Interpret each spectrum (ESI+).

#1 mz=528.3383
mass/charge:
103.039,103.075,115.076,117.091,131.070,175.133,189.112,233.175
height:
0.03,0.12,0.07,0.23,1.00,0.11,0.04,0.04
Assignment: C24H50NO11+; most likely C24H46O11 as [M+NH4]+. No structure assigned. Retention 7.8 min.
Peak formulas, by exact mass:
103.075 C5H11O2+
115.076 C6H11O2+
117.091 C6H13O2+
131.070 C6H11O3+
175.133 C9H19O3+
189.112 C9H17O4+

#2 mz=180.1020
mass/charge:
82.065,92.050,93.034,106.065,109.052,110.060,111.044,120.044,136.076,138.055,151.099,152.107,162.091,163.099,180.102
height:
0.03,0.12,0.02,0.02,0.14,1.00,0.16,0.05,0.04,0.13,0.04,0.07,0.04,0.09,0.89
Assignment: C10H14NO2+; most likely C10H13NO2 as [M+H]+. No structure assigned. Retention 7.8 min.
Peak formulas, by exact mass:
92.050 C6H6N+ (C4H8O2 lost)
109.052 C6H7NO+•
110.060 C6H8NO+ (C4H6O lost)
111.044 C6H7O2+ (C4H7N lost)
120.044 C7H6NO+ (C3H8O lost)
136.076 C8H10NO+ (C2H4O lost)
138.055 C7H8NO2+ (C3H6 lost)
152.107 C9H14NO+ (CO lost)
180.102 precursor

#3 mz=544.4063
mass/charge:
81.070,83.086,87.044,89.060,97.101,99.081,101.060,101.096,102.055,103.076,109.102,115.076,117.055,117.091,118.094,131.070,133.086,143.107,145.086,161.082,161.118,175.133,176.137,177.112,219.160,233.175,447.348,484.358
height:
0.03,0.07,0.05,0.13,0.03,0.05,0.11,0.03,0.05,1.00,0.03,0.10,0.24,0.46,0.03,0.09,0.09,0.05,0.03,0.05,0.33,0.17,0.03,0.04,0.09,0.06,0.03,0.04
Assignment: C26H58NO10+; most likely C26H54O10 as [M+NH4]+. No structure assigned. Retention 7.8 min.
Peak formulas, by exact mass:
83.086 C6H11+
87.044 C4H7O2+
89.060 C4H9O2+
99.081 C6H11O+
101.060 C5H9O2+
103.076 C5H11O2+
115.076 C6H11O2+
117.055 C5H9O3+
117.091 C6H13O2+
131.070 C6H11O3+
143.107 C8H15O2+
161.082 C7H13O4+
161.118 C8H17O3+
175.133 C9H19O3+
219.160 C11H23O4+
233.175 C12H25O4+

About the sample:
Source given for the study: environmental samples
Instrument: Q Exactive
Sample: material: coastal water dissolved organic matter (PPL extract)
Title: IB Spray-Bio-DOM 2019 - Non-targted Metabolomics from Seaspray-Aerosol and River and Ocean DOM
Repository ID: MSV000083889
